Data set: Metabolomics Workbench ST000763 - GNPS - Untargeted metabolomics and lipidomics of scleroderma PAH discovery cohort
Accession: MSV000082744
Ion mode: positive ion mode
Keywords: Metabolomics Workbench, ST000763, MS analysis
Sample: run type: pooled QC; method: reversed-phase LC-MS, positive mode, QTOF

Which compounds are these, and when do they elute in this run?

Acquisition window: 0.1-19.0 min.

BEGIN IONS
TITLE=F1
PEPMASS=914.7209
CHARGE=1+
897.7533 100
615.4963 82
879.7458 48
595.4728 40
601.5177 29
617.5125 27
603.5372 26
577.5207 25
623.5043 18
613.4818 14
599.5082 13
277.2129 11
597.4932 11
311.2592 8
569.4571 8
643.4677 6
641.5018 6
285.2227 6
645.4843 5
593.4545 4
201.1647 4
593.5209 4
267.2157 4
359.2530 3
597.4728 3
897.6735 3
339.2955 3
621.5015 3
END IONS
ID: Level 3: TG 56:11 | C59H92O6 | [M+NH4]+. It comes off at 567 s.
Peaks:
201.1647 = C15H21+
285.2227 = C20H29O+
311.2592 = C19H35O3+
569.4571 = C37H61O4+
577.5207 = C37H69O4+
595.4728 = C39H63O4+
599.5082 = C39H67O4+
601.5177 = C39H69O4+
603.5372 = C39H71O4+
613.4818 = C39H65O5+
617.5125 = C39H69O5+
623.5043 = C41H67O4+

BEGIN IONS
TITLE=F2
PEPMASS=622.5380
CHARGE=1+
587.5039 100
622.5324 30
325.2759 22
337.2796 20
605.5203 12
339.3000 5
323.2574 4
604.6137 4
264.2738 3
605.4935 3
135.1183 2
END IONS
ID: Composition C38H72NO5+; not identified further. Likely class: Glycerolipids. (p = 1.00). It comes off at 443 s.
Peaks:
323.2574 = C20H35O3+
325.2759 = C20H37O3+
337.2796 = C24H35N+•
587.5039 = C38H67O4+ loss of H2O + NH3
605.5203 = C38H69O5+ loss of NH3

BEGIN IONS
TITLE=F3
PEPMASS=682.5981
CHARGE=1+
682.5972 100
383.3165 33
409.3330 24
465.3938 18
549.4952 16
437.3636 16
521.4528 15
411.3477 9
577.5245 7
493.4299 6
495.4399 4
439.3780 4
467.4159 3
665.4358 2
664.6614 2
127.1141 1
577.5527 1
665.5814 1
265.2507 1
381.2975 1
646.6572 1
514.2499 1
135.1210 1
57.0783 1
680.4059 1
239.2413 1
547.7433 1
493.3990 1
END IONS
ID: Composition C41H80NO6+; not identified further. Likely class: Glycerolipids. (p = 1.00). It comes off at 525 s.
Peaks:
383.3165 = C23H43O4+
409.3330 = C25H45O4+
411.3477 = C25H47O4+
437.3636 = C27H49O4+
439.3780 = C27H51O4+
465.3938 = C29H53O4+
493.4299 = C31H57O4+
495.4399 = C31H59O4+
549.4952 = C38H63NO+•
682.5972 = precursor

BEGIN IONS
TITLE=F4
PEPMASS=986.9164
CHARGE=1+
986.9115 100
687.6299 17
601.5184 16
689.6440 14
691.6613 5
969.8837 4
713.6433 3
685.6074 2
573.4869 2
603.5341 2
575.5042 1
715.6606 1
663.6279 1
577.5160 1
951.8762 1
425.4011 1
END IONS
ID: Ion formula probably C63H120NO6+. It comes off at 681 s.
Peaks:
573.4869 = C37H65O4+
575.5042 = C37H67O4+
601.5184 = C39H69O4+
603.5341 = C39H71O4+
663.6279 = C43H83O4+
685.6074 = C44H79NO4+•
687.6299 = C45H83O4+
689.6440 = C45H85O4+
691.6613 = C45H87O4+
713.6433 = C47H85O4+
715.6606 = C47H87O4+
969.8837 = C63H117O6+ loss of NH3
986.9115 = precursor

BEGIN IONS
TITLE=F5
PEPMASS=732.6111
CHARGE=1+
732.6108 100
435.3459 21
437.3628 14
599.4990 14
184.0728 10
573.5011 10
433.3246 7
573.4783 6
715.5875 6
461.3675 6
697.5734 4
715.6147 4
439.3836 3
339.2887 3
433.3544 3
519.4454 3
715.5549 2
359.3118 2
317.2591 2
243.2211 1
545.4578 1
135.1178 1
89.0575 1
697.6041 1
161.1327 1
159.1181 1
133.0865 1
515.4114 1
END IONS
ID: The ion is best explained as C45H82NO6+. It comes off at 520 s.
Peaks:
135.1178 = C10H15+
184.0728 = C9H12O4+•
339.2887 = C21H39O3+
433.3544 = C24H49O6+
435.3459 = C27H47O4+
437.3628 = C27H49O4+
439.3836 = C30H49NO+•
461.3675 = C29H49O4+
519.4454 = C33H59O4+
545.4578 = C35H61O4+
573.4783 = C36H63NO4+•
715.5875 = C45H79O6+ loss of NH3
715.6147 = C45H81NO5+•
732.6108 = precursor

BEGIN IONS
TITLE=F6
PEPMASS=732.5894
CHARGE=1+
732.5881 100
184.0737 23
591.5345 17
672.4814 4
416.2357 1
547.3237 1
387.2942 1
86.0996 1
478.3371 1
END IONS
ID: ether phosphatidylcholine; PC O-33:1; C41H82NO7P; [M+H]+. It comes off at 425 s.
Peaks:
184.0737 = C5H15NO4P+
591.5345 = C38H71O4+
732.5881 = precursor

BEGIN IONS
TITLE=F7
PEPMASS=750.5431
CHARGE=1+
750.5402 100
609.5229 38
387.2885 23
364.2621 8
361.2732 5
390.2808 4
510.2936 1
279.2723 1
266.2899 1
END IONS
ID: Level 3: C43H76NO7P | [M+H]+ | PE O-38:6 or isomer. It comes off at 398 s.
Peaks:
361.2732 = C23H37O3+
364.2621 = C18H39NO4P+
387.2885 = C25H39O3+
750.5402 = precursor

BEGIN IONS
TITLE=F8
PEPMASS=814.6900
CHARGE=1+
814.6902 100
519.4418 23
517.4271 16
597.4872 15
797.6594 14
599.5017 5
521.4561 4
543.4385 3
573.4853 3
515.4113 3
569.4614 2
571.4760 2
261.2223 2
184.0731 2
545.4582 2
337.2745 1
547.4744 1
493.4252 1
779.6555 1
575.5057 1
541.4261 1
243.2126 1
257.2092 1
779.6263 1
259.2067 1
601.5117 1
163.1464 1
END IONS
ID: Composition C51H92NO6+; not identified further. (p = 0.97). It comes off at 567 s.
Peaks:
261.2223 = C18H29O+
337.2745 = C21H37O3+
493.4252 = C31H57O4+
515.4113 = C33H55O4+
517.4271 = C33H57O4+
519.4418 = C33H59O4+
521.4561 = C33H61O4+
545.4582 = C35H61O4+
547.4744 = C35H63O4+
569.4614 = C37H61O4+
571.4760 = C37H63O4+
597.4872 = C39H65O4+
599.5017 = C39H67O4+
779.6555 = C51H87O5+ loss of H2O + NH3
814.6902 = precursor

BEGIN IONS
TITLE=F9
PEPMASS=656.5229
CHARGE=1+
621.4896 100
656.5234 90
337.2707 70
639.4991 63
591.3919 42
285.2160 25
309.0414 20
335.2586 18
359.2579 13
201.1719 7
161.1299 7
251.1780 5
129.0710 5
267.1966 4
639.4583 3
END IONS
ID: Ion C41H70NO5+, likely [M+NH4]+ of C41H66O5; structure open. Likely class: Glycerolipids. (p = 0.95). It comes off at 410 s.
Peaks:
129.0710 = C10H9+
335.2586 = C21H35O3+
359.2579 = C23H35O3+
621.4896 = C41H65O4+ loss of H2O + NH3
639.4991 = C41H67O5+ loss of NH3
656.5234 = precursor

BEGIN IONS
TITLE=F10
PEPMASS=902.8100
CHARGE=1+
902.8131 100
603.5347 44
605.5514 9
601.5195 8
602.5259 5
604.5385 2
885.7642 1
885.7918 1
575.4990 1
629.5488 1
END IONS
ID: TG 54:3, C57H104O6, [M+NH4]+ (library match). It comes off at 711 s.
Peaks:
601.5195 = C39H69O4+
603.5347 = C39H71O4+
605.5514 = C39H73O4+
629.5488 = C41H73O4+
902.8131 = precursor

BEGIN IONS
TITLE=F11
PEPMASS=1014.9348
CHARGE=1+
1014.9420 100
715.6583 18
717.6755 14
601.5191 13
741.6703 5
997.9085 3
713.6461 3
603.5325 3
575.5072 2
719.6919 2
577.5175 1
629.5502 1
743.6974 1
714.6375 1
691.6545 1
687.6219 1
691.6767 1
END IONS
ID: Composition C65H124NO6+; not identified further. (p = 0.99). It comes off at 697 s.
Peaks:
575.5072 = C37H67O4+
577.5175 = C37H69O4+
601.5191 = C39H69O4+
629.5502 = C41H73O4+
713.6461 = C47H85O4+
715.6583 = C47H87O4+
717.6755 = C47H89O4+
719.6919 = C47H91O4+
741.6703 = C48H87NO4+•
743.6974 = C49H91O4+
1014.9420 = precursor

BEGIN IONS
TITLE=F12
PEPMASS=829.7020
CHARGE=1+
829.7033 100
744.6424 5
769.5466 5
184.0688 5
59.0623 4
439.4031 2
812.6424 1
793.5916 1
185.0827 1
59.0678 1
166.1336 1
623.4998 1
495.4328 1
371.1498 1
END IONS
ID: Composition C51H93N2O6+; not identified further. This ion alone may not settle the call. (p = 0.95). It comes off at 563 s.
Peaks:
185.0827 = C9H13O4+
495.4328 = C33H55N2O+
623.4998 = C36H67N2O6+
829.7033 = precursor

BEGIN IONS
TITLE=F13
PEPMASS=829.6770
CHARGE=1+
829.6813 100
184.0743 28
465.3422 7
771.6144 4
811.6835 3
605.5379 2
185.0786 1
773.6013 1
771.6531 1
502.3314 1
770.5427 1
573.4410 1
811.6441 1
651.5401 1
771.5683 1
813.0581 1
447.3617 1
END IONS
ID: Ion C47H94N2O7P+, likely [M+H]+ of C47H93N2O7P; structure open. (p = 0.90). It comes off at 414 s.
Peaks:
184.0743 = C5H15NO4P+
829.6813 = precursor

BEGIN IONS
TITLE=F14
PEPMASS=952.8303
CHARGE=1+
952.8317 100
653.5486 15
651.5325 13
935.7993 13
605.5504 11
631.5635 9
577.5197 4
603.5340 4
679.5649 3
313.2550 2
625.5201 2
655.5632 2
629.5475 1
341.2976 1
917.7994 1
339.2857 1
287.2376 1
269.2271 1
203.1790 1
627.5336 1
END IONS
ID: Composition C61H110NO6+; not identified further. Likely class: Glycerolipids. (p = 1.00). It comes off at 633 s.
Peaks:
203.1790 = C15H23+
269.2271 = C20H29+
287.2376 = C20H31O+
313.2550 = C22H33O+
577.5197 = C37H69O4+
603.5340 = C39H71O4+
605.5504 = C39H73O4+
625.5201 = C41H69O4+
653.5486 = C43H73O4+
679.5649 = C45H75O4+
917.7994 = C61H105O5+ loss of H2O + NH3
952.8317 = precursor

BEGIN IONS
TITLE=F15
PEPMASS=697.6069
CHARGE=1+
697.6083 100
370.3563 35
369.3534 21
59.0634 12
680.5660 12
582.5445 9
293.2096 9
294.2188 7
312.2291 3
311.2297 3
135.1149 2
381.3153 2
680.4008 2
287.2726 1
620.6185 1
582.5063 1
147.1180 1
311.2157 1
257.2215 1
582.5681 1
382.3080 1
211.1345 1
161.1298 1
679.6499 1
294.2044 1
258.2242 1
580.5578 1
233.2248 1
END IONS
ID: Composition C41H81N2O6+; not identified further. This ion alone may not settle the call. (p = 0.97). It comes off at 518 s.
Peaks:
287.2726 = C21H35+
293.2096 = C13H29N2O5+
294.2188 = C18H30O3+•
369.3534 = C27H45+
582.5445 = C36H72NO4+
697.6083 = precursor

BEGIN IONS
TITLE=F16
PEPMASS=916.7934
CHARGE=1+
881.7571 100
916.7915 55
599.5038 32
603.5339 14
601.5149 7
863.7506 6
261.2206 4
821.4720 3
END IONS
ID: C57H102O7, [M+NH4]+: TG 54:4;O or an isomer (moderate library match). It comes off at 555 s.
Peaks:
261.2206 = C18H29O+
599.5038 = C39H67O4+
603.5339 = C39H71O4+
863.7506 = C57H99O5+ loss of 2 H2O + NH3
881.7571 = C57H101O6+ loss of H2O + NH3
916.7915 = precursor

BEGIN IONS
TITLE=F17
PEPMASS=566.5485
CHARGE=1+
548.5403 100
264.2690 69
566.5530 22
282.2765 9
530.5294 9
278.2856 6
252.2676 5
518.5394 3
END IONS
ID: [M+H]+ of Cer 18:1;O2/18:0, C36H71NO3; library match, given at the level the spectrum supports. It comes off at 441 s.
Peaks:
264.2690 = C18H34N+
530.5294 = C36H68NO+ loss of 2 H2O
548.5403 = C36H70NO2+ loss of H2O
566.5530 = precursor

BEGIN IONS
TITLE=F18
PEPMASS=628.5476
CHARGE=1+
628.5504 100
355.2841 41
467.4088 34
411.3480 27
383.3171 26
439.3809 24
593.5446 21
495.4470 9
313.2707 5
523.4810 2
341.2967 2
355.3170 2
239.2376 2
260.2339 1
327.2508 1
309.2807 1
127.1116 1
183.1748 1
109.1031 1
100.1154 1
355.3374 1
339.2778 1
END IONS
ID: Composition C37H74NO6+; not identified further. (p = 1.00). It comes off at 494 s.
Peaks:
239.2376 = C16H31O+
355.2841 = C21H39O4+
383.3171 = C23H43O4+
411.3480 = C25H47O4+
439.3809 = C27H51O4+
467.4088 = C29H55O4+
495.4470 = C34H57NO+•
628.5504 = precursor

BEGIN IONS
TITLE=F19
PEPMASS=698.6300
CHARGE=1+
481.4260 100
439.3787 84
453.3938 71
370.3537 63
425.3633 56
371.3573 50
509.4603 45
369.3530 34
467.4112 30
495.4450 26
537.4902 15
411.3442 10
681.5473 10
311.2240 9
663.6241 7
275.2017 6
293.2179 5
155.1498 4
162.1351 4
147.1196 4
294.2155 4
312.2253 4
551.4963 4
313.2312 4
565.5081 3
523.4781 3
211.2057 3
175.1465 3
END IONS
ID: Composition C42H84NO6+; not identified further. Likely class: Glycerolipids. (p = 1.00). It comes off at 553 s.
Peaks:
275.2017 = C18H27O2+
311.2240 = C18H31O4+
369.3530 = C27H45+
371.3573 = C26H45N+•
425.3633 = C26H49O4+
439.3787 = C27H51O4+
453.3938 = C28H53O4+
467.4112 = C29H55O4+
481.4260 = C30H57O4+
495.4450 = C31H59O4+
509.4603 = C32H61O4+
537.4902 = C34H65O4+
